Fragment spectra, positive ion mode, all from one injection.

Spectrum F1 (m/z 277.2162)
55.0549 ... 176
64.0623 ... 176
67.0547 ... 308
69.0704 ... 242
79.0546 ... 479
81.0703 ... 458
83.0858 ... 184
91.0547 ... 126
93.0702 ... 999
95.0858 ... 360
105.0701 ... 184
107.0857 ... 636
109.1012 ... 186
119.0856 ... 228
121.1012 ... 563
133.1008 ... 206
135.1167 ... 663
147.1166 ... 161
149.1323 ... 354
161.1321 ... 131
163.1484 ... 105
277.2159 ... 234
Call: C18H30O3, seen as [M+H-H2O]+: FA 18:3;O. The places of the oxygens and of any double bond are not determined. Compound class: fatty acid. Eluted at 311 s.
Annotated peaks: 55.0549 C4H7+; 67.0547 C5H7+; 69.0704 C5H9+; 79.0546 C6H7+ (C12H22O2 lost); 81.0703 C6H9+ (C12H20O2 lost); 83.0858 C6H11+ (C12H18O2 lost); 91.0547 C7H7+ (C11H22O2 lost); 93.0702 C7H9+ (C11H20O2 lost); 95.0858 C7H11+ (C11H18O2 lost); 105.0701 C8H9+ (C10H20O2 lost); 107.0857 C8H11+ (C10H18O2 lost); 109.1012 C8H13+ (C10H16O2 lost); 119.0856 C9H11+ (C9H18O2 lost); 149.1323 C11H17+ (C7H12O2 lost); 161.1321 C12H17+ (C6H12O2 lost); 163.1484 C12H19+ (C6H10O2 lost); 277.2159 C18H29O2+ (precursor)

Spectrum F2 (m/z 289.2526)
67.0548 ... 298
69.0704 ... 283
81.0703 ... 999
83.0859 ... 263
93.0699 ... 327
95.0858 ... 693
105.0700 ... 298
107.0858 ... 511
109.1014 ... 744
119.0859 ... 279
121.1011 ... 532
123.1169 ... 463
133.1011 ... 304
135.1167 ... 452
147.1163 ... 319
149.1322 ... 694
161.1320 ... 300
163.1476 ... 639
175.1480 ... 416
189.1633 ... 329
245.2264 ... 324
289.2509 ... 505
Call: Lipid FA 20:3 (C20H34O2, [M+H-H2O]+), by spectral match. The chain is known only by its carbons and double bonds. Class: fatty acid. Eluted at 312 s.
Annotated peaks: 67.0548 C5H7+; 69.0704 C5H9+; 81.0703 C6H9+; 83.0859 C6H11+; 93.0699 C7H9+ (C13H24O lost); 95.0858 C7H11+ (C13H22O lost); 105.0700 C8H9+ (C12H24O lost); 107.0858 C8H11+ (C12H22O lost); 109.1014 C8H13+ (C12H20O lost); 119.0859 C9H11+ (C11H22O lost); 149.1322 C11H17+ (C9H16O lost); 161.1320 C12H17+ (C8H16O lost); 163.1476 C12H19+ (C8H14O lost); 175.1480 C13H19+ (C7H14O lost); 189.1633 C14H21+ (C6H12O lost); 245.2264 C18H29+ (C2H4O lost); 289.2509 C20H33O+ (precursor)

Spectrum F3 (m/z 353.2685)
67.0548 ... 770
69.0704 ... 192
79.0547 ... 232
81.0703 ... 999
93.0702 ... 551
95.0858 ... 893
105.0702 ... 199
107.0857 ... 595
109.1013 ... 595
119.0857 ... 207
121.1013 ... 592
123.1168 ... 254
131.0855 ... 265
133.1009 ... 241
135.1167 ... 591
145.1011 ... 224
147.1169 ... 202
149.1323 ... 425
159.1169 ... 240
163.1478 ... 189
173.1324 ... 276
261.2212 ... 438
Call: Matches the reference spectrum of MG 18:3: C21H36O4, ion [M+H]+. Double-bond position and branching are not determined. Eluted at 314 s.
Annotated peaks: 67.0548 C5H7+; 69.0704 C5H9+; 79.0547 C6H7+; 81.0703 C6H9+; 93.0702 C7H9+; 95.0858 C7H11+; 105.0702 C8H9+; 107.0857 C8H11+; 109.1013 C8H13+; 119.0857 C9H11+; 131.0855 C10H11+; 145.1011 C11H13+; 149.1323 C11H17+; 159.1169 C12H15+ (C9H22O4 lost); 163.1478 C12H19+ (C9H18O4 lost); 173.1324 C13H17+ (C8H20O4 lost); 261.2212 C18H29O+ (C3H8O3 lost)

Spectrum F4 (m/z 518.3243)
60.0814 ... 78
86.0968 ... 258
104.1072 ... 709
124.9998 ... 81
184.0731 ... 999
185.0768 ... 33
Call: [M+H]+ of LPC 18:3, C26H48NO7P (rule-based lipid annotation). Eluted at 318 s.
Annotated peaks: 60.0814 C3H10N+; 86.0968 C5H12N+; 104.1072 C5H14NO+; 124.9998 C2H6O4P+; 184.0731 C5H15NO4P+

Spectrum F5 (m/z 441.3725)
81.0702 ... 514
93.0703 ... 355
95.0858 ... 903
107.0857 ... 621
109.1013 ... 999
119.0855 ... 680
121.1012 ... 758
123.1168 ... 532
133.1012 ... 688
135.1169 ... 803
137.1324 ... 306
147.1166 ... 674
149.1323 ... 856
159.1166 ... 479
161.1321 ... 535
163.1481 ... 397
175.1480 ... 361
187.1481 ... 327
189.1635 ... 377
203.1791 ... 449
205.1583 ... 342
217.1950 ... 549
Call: C30H52O4, seen as [M+H-2H2O]+. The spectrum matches Protopanaxatriol, CC(C)=CCCC(C)(O)C1CCC2(C)C1C(O)CC1C3(C)CCC(O)C(C)(C)C3C(O)CC12C (MSI level 2). No standard was run, so an isomer is possible. Eluted at 333 s.
Annotated peaks: 81.0702 C6H9+; 93.0703 C7H9+; 95.0858 C7H11+; 107.0857 C8H11+; 109.1013 C8H13+; 119.0855 C9H11+; 149.1323 C11H17+; 159.1166 C12H15+; 161.1321 C12H17+; 163.1481 C12H19+; 187.1481 C14H19+; 189.1635 C14H21+; 203.1791 C15H23+; 205.1583 C14H21O+; 217.1950 C16H25+

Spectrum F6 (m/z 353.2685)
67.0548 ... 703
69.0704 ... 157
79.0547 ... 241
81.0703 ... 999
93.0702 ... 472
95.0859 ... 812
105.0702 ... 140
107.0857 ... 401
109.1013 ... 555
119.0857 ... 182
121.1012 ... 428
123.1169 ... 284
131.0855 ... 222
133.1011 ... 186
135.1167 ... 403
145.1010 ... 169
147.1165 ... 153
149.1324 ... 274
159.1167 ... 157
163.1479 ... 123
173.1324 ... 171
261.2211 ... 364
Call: Lipid MG 18:3 (C21H36O4, [M+H]+), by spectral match. Double-bond position and branching are not determined. Eluted at 336 s.
Annotated peaks: 67.0548 C5H7+; 69.0704 C5H9+; 79.0547 C6H7+; 81.0703 C6H9+; 93.0702 C7H9+; 95.0859 C7H11+; 105.0702 C8H9+; 107.0857 C8H11+; 109.1013 C8H13+; 119.0857 C9H11+; 131.0855 C10H11+; 145.1010 C11H13+; 149.1324 C11H17+; 159.1167 C12H15+ (C9H22O4 lost); 163.1479 C12H19+ (C9H18O4 lost); 173.1324 C13H17+ (C8H20O4 lost); 261.2211 C18H29O+ (C3H8O3 lost)

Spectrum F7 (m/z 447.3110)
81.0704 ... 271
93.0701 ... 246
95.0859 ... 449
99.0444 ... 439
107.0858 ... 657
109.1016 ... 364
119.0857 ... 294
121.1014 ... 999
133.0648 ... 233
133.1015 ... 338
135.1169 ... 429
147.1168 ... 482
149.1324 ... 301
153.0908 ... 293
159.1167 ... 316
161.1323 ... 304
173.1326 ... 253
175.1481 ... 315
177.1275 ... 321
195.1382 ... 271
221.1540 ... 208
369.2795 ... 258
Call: Unknown. Eluted at 341 s.

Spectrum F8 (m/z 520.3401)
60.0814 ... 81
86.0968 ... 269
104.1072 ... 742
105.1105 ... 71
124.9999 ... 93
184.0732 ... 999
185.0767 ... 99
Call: Lipid: LPC 18:2 (C26H50NO7P, [M+H]+). Eluted at 343 s.
Annotated peaks: 60.0814 C3H10N+; 86.0968 C5H12N+; 104.1072 C5H14NO+; 124.9999 C2H6O4P+; 184.0732 C5H15NO4P+

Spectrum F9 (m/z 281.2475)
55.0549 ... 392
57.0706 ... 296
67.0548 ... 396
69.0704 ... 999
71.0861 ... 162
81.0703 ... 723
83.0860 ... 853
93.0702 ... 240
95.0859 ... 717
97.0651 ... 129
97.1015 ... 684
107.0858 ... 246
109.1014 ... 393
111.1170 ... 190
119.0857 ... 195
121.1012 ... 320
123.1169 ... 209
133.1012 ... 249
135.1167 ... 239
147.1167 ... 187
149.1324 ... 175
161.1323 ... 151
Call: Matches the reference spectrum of FA 18:2: C18H32O2, ion [M+H]+. Double-bond position and branching are not determined. Eluted at 351 s.
Annotated peaks: 57.0706 C4H9+; 67.0548 C5H7+; 69.0704 C5H9+; 71.0861 C5H11+; 81.0703 C6H9+; 83.0860 C6H11+ (C12H22O2 lost); 93.0702 C7H9+ (C11H24O2 lost); 95.0859 C7H11+ (C11H22O2 lost); 97.0651 C6H9O+ (C12H24O lost); 97.1015 C7H13+ (C11H20O2 lost); 107.0858 C8H11+ (C10H22O2 lost); 109.1014 C8H13+ (C10H20O2 lost); 111.1170 C8H15+ (C10H18O2 lost); 119.0857 C9H11+ (C9H22O2 lost); 149.1324 C11H17+ (C7H16O2 lost)

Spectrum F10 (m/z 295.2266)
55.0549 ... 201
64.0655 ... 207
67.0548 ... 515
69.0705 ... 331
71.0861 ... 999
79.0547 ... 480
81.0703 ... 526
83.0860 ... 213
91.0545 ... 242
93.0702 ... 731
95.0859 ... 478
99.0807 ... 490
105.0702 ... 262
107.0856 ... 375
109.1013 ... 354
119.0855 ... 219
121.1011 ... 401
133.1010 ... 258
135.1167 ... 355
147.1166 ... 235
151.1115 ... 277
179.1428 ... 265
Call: [M+H]+ of FA 18:3;O, C18H30O3; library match, given at the level the spectrum supports. Only the carbons, unsaturation and extra oxygens of the chain are known. Compound class: fatty acid. Eluted at 355 s.
Annotated peaks: 55.0549 C4H7+; 67.0548 C5H7+; 69.0705 C5H9+; 71.0861 C5H11+; 79.0547 C6H7+; 81.0703 C6H9+; 83.0860 C6H11+; 91.0545 C7H7+; 93.0702 C7H9+; 95.0859 C7H11+; 99.0807 C6H11O+ (C12H20O2 lost); 105.0702 C8H9+ (C10H22O3 lost); 107.0856 C8H11+ (C10H20O3 lost); 109.1013 C8H13+ (C10H18O3 lost); 119.0855 C9H11+ (C9H20O3 lost); 151.1115 C10H15O+ (C8H16O2 lost); 179.1428 C12H19O+ (C6H12O2 lost)

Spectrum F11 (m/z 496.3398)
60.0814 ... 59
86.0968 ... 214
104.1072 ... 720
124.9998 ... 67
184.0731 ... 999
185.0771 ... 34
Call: LPC 16:0, C24H50NO7P, [M+H]+; lysophosphatidylcholine by its class-specific fragments. Branching and the place of the chain on the backbone are not determined. Eluted at 362 s.
Annotated peaks: 60.0814 C3H10N+; 86.0968 C5H12N+; 104.1072 C5H14NO+; 124.9998 C2H6O4P+; 184.0731 C5H15NO4P+

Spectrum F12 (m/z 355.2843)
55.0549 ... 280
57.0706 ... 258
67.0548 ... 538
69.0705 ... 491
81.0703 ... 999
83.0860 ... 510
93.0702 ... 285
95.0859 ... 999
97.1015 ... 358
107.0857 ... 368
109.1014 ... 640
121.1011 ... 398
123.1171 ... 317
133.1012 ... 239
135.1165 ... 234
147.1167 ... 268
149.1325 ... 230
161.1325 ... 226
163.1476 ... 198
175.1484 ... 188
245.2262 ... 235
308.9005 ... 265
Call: [M+H]+ of C21H38O4. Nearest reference: MG 18:2; the fit is partial. Double-bond position and branching are not determined. Eluted at 363 s.
Annotated peaks: 81.0703 C6H9+; 83.0860 C6H11+; 93.0702 C7H9+; 95.0859 C7H11+; 97.1015 C7H13+; 107.0857 C8H11+; 109.1014 C8H13+; 149.1325 C11H17+; 161.1325 C12H17+ (C9H22O4 lost); 163.1476 C12H19+ (C9H20O4 lost); 175.1484 C13H19+ (C8H20O4 lost); 245.2262 C18H29+ (C3H10O4 lost)

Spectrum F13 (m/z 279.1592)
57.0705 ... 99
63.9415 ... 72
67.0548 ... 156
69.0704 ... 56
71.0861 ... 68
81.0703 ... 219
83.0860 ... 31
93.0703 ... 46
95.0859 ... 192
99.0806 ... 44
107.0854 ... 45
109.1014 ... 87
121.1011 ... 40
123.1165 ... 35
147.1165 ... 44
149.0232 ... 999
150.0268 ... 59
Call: Formula C16H22O4, ion [M+H]+. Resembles Dibutyl phthalate (CCCCOC(=O)c1ccccc1C(=O)OCCCC) but not peak for peak; possibly an isomer. (Benzenoids > Benzene and substituted derivatives). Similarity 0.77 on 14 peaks. Eluted at 367 s.
Annotated peaks: 67.0548 C5H7+; 69.0704 C5H9+; 81.0703 C6H9+ (C10H14O4 lost); 93.0703 C7H9+ (C9H14O4 lost); 95.0859 C7H11+ (C9H12O4 lost); 109.1014 C8H13+ (C8H10O4 lost); 149.0232 C8H5O3+ (C8H18O lost)

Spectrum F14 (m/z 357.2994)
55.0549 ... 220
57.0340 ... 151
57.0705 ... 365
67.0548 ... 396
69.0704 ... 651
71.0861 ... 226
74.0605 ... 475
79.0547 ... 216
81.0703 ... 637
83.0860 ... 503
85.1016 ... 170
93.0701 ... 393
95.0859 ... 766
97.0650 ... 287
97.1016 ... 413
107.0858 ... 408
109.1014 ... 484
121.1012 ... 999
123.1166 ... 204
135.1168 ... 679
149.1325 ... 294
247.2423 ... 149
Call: Lipid MG 18:1 (C21H40O4, [M+H]+), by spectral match. The chain is known only by its carbons and double bonds. Compound class: monoacylglycerol. Eluted at 368 s.
Annotated peaks: 55.0549 C4H7+; 57.0340 C3H5O+; 57.0705 C4H9+; 67.0548 C5H7+; 69.0704 C5H9+; 71.0861 C5H11+; 79.0547 C6H7+; 81.0703 C6H9+; 83.0860 C6H11+; 85.1016 C6H13+; 93.0701 C7H9+; 95.0859 C7H11+; 97.0650 C6H9O+; 97.1016 C7H13+; 107.0858 C8H11+; 109.1014 C8H13+; 149.1325 C11H17+; 247.2423 C18H31+ (C3H10O4 lost)

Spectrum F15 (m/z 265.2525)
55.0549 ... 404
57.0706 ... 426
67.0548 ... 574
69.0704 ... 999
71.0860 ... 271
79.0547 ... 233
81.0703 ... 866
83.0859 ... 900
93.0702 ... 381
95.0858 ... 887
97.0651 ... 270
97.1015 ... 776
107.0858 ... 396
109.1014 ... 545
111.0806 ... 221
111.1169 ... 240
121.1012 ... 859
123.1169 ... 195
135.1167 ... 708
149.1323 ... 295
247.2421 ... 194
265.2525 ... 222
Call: [M+H-H2O]+ of FA 18:1, C18H34O2; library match, given at the level the spectrum supports. The chain is known only by its carbons and double bonds. (fatty acid). Eluted at 370 s.
Annotated peaks: 55.0549 C4H7+; 57.0706 C4H9+; 67.0548 C5H7+ (C13H26O lost); 69.0704 C5H9+ (C13H24O lost); 71.0860 C5H11+ (C13H22O lost); 79.0547 C6H7+ (C12H26O lost); 81.0703 C6H9+ (C12H24O lost); 83.0859 C6H11+ (C12H22O lost); 93.0702 C7H9+ (C11H24O lost); 95.0858 C7H11+ (C11H22O lost); 97.0651 C6H9O+ (C12H24 lost); 97.1015 C7H13+ (C11H20O lost); 107.0858 C8H11+ (C10H22O lost); 109.1014 C8H13+ (C10H20O lost); 111.0806 C7H11O+ (C11H22 lost); 111.1169 C8H15+ (C10H18O lost); 149.1323 C11H17+ (C7H16O lost); 247.2421 C18H31+ (H2O lost); 265.2525 C18H33O+ (precursor)

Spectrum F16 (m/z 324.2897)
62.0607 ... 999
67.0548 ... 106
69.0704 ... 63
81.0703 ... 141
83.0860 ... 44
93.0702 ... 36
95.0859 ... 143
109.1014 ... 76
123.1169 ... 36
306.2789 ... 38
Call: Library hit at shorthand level: NAE 18:2 | C20H37NO2 | [M+H]+. The chain is known only by its carbons and double bonds. Eluted at 392 s.
Annotated peaks: 62.0607 C2H8NO+; 67.0548 C5H7+; 69.0704 C5H9+; 81.0703 C6H9+; 83.0860 C6H11+; 93.0702 C7H9+; 95.0859 C7H11+; 109.1014 C8H13+; 306.2789 C20H36NO+ (H2O lost)

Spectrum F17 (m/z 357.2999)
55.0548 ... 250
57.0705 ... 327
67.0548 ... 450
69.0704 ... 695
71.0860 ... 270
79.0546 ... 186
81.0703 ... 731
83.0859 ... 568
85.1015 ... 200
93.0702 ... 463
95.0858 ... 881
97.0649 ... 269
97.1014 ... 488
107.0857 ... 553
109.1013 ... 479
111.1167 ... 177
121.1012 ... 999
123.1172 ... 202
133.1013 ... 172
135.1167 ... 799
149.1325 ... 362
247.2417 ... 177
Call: [M+H]+ of MG 18:1, C21H40O4; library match, given at the level the spectrum supports. Double-bond position and branching are not determined. Eluted at 402 s.
Annotated peaks: 55.0548 C4H7+; 57.0705 C4H9+; 67.0548 C5H7+; 69.0704 C5H9+; 71.0860 C5H11+; 79.0546 C6H7+; 81.0703 C6H9+; 83.0859 C6H11+; 85.1015 C6H13+; 93.0702 C7H9+; 95.0858 C7H11+; 97.0649 C6H9O+; 97.1014 C7H13+; 107.0857 C8H11+; 109.1013 C8H13+; 111.1167 C8H15+; 149.1325 C11H17+; 247.2417 C18H31+ (C3H10O4 lost)

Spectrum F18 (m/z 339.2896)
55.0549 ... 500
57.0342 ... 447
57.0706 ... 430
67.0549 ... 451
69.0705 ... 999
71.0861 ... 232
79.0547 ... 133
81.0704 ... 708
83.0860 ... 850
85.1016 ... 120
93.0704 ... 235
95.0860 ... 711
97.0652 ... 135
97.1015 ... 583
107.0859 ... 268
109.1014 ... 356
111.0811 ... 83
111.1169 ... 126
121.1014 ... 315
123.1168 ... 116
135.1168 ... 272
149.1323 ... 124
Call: MG 18:1, C21H40O4, [M+H-H2O]+ (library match). Double-bond position and branching are not determined. Eluted at 403 s.
Annotated peaks: 55.0549 C4H7+; 57.0342 C3H5O+; 57.0706 C4H9+; 67.0549 C5H7+; 69.0705 C5H9+; 71.0861 C5H11+; 79.0547 C6H7+; 81.0704 C6H9+; 83.0860 C6H11+; 85.1016 C6H13+; 93.0704 C7H9+; 95.0860 C7H11+; 97.0652 C6H9O+; 97.1015 C7H13+; 107.0859 C8H11+; 109.1014 C8H13+; 111.0811 C7H11O+; 111.1169 C8H15+; 149.1323 C11H17+ (C10H22O3 lost)

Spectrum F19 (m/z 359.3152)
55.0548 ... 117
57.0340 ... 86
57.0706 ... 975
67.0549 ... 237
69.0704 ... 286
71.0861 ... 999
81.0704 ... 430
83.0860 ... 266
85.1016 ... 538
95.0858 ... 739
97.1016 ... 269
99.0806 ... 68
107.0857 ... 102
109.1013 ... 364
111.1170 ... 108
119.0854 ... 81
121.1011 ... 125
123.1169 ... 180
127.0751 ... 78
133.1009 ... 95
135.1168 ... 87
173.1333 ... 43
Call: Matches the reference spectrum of MG 18:0: C21H42O4, ion [M+H]+. (monoacylglycerol). Eluted at 407 s.
Annotated peaks: 55.0548 C4H7+; 57.0340 C3H5O+; 57.0706 C4H9+; 67.0549 C5H7+; 69.0704 C5H9+; 71.0861 C5H11+; 81.0704 C6H9+; 83.0860 C6H11+; 85.1016 C6H13+; 95.0858 C7H11+; 97.1016 C7H13+; 107.0857 C8H11+; 109.1013 C8H13+; 111.1170 C8H15+; 119.0854 C9H11+

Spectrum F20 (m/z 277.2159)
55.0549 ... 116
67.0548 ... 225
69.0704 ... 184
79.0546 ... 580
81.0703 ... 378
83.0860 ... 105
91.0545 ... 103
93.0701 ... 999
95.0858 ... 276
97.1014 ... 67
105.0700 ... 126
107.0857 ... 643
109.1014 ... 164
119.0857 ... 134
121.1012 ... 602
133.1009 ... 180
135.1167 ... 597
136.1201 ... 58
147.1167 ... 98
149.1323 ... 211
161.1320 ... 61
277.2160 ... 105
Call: FA 18:3;O, C18H30O3, [M+H-H2O]+ (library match). The places of the oxygens and of any double bond are not determined. Eluted at 408 s.
Annotated peaks: 55.0549 C4H7+; 67.0548 C5H7+; 69.0704 C5H9+; 79.0546 C6H7+ (C12H22O2 lost); 81.0703 C6H9+ (C12H20O2 lost); 83.0860 C6H11+ (C12H18O2 lost); 91.0545 C7H7+ (C11H22O2 lost); 93.0701 C7H9+ (C11H20O2 lost); 95.0858 C7H11+ (C11H18O2 lost); 97.1014 C7H13+ (C11H16O2 lost); 105.0700 C8H9+ (C10H20O2 lost); 107.0857 C8H11+ (C10H18O2 lost); 109.1014 C8H13+ (C10H16O2 lost); 119.0857 C9H11+ (C9H18O2 lost); 149.1323 C11H17+ (C7H12O2 lost); 161.1320 C12H17+ (C6H12O2 lost); 277.2160 C18H29O2+ (precursor)

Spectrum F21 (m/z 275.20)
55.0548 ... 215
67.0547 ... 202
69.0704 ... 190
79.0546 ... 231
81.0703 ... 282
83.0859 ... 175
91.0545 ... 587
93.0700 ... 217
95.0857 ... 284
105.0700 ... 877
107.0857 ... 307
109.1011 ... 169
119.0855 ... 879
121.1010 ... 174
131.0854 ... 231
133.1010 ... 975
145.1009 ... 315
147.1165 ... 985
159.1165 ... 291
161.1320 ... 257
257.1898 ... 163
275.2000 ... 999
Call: C18H28O3, seen as [M+H-H2O]+: FA 18:4;O. The places of the oxygens and of any double bond are not determined. (fatty acid). Eluted at 409 s.
Annotated peaks: 55.0548 C4H7+; 67.0547 C5H7+; 69.0704 C5H9+; 79.0546 C6H7+ (C12H20O2 lost); 81.0703 C6H9+ (C12H18O2 lost); 83.0859 C6H11+ (C12H16O2 lost); 91.0545 C7H7+ (C11H20O2 lost); 93.0700 C7H9+ (C11H18O2 lost); 95.0857 C7H11+ (C11H16O2 lost); 105.0700 C8H9+ (C10H18O2 lost); 107.0857 C8H11+ (C10H16O2 lost); 109.1011 C8H13+ (C10H14O2 lost); 119.0855 C9H11+ (C9H16O2 lost); 131.0854 C10H11+ (C8H16O2 lost); 145.1009 C11H13+ (C7H14O2 lost); 159.1165 C12H15+ (C6H12O2 lost); 161.1320 C12H17+ (C6H10O2 lost); 257.1898 C18H25O+ (H2O lost); 275.2000 C18H27O2+ (precursor)

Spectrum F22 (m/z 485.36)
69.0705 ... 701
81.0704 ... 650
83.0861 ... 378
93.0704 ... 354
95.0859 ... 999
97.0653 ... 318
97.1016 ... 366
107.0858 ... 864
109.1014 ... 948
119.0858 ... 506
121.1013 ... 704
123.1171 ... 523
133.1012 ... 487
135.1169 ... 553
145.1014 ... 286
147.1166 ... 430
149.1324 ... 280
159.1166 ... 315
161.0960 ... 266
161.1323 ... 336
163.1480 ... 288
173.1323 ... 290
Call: Level 3: C31H48O4 | [M+H]+ | COC(=O)C1(C)CCC2(C)CCC3(C)C(=C2C1)CC(=O)C1C2(C)CCC(O)C(C)(C)C2CCC13C or isomer Ambiguous: Methyl glycyrrhetinate (COC(=O)C1(C)CCC2(C)CCC3(C)C(=CC(=O)C4C5(C)CCC(O)C(C)(C)C5CCC43C)C2C1) fits too. Eluted at 414 s.
Annotated peaks: 69.0705 C5H9+; 81.0704 C6H9+; 83.0861 C6H11+; 93.0704 C7H9+; 95.0859 C7H11+; 107.0858 C8H11+; 109.1014 C8H13+; 119.0858 C9H11+; 145.1014 C11H13+; 149.1324 C11H17+; 159.1166 C12H15+; 161.0960 C11H13O+; 161.1323 C12H17+; 173.1323 C13H17+

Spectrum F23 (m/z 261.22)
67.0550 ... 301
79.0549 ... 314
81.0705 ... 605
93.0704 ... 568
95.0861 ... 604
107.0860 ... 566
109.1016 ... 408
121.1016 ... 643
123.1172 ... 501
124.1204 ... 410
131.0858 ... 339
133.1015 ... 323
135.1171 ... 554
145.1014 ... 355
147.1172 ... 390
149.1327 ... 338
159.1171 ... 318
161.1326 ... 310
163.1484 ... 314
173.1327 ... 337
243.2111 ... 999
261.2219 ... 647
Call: FA 18:3, C18H30O2, [M+H-H2O]+ (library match). The chain is known only by its carbons and double bonds. Compound class: fatty acid. Eluted at 416 s.
Annotated peaks: 67.0550 C5H7+ (C13H22O lost); 79.0549 C6H7+ (C12H22O lost); 81.0705 C6H9+ (C12H20O lost); 93.0704 C7H9+ (C11H20O lost); 95.0861 C7H11+ (C11H18O lost); 107.0860 C8H11+ (C10H18O lost); 109.1016 C8H13+ (C10H16O lost); 131.0858 C10H11+ (C8H18O lost); 145.1014 C11H13+ (C7H16O lost); 149.1327 C11H17+ (C7H12O lost); 159.1171 C12H15+ (C6H14O lost); 161.1326 C12H17+ (C6H12O lost); 163.1484 C12H19+ (C6H10O lost); 173.1327 C13H17+ (C5H12O lost); 243.2111 C18H27+ (H2O lost); 261.2219 C18H29O+ (precursor)

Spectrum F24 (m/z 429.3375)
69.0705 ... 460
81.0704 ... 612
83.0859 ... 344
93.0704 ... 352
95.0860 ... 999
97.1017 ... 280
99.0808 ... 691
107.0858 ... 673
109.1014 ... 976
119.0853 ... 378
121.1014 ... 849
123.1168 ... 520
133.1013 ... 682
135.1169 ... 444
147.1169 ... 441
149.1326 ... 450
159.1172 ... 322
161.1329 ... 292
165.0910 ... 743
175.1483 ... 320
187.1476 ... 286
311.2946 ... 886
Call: Formula C28H44O3, ion [M+H]+. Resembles Ergosterol peroxide (CC(C)C(C)C=CC(C)C1CCC2C1(C)CCC1C23C=CC2(CC(O)CCC12C)OO3) but not peak for peak; possibly an isomer. Belongs to Lipids and lipid-like molecules > Steroids and steroid derivatives. Eluted at 428 s.
Annotated peaks: 69.0705 C5H9+; 81.0704 C6H9+; 83.0859 C6H11+; 93.0704 C7H9+; 95.0860 C7H11+; 97.1017 C7H13+; 107.0858 C8H11+; 109.1014 C8H13+; 119.0853 C9H11+; 149.1326 C11H17+; 159.1172 C12H15+; 161.1329 C12H17+; 175.1483 C13H19+; 187.1476 C14H19+; 311.2946 C20H39O2+ (C8H6O lost)

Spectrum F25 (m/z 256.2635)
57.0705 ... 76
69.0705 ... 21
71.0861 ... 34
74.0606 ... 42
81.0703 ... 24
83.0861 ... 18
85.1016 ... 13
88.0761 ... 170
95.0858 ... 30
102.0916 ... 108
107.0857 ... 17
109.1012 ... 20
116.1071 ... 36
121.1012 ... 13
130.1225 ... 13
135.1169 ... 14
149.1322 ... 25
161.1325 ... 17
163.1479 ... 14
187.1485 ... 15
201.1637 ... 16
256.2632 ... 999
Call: [M+H]+ of Palmitamide (C16H33NO); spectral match. CCCCCCCCCCCCCCCC(N)=O Shorthand FA 16:0 amide. Chain, branch and double-bond positions are not determined. Belongs to Lipids and lipid-like molecules / Fatty Acyls. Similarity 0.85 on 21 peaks. Eluted at 432 s.
Annotated peaks: 57.0705 C4H9+ (C12H25NO lost); 69.0705 C5H9+ (C11H25NO lost); 71.0861 C5H11+ (C11H23NO lost); 74.0606 C3H8NO+ (C13H26 lost); 81.0703 C6H9+ (C10H25NO lost); 83.0861 C6H11+ (C10H23NO lost); 85.1016 C6H13+ (C10H21NO lost); 88.0761 C4H10NO+ (C12H24 lost); 95.0858 C7H11+ (C9H23NO lost); 102.0916 C5H12NO+ (C11H22 lost); 107.0857 C8H11+ (C8H23NO lost); 109.1012 C8H13+ (C8H21NO lost); 116.1071 C6H14NO+ (C10H20 lost); 130.1225 C7H16NO+ (C9H18 lost); 256.2632 C16H34NO+ (precursor)

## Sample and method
Source: Euphorbiaceae
Acquired on: Q-Exactive Plus
Preparation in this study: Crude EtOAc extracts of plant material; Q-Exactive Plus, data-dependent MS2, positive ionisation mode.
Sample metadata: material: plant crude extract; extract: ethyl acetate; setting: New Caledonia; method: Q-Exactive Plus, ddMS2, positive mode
Project: New Caledonian Euphorbiaceae part1
Repository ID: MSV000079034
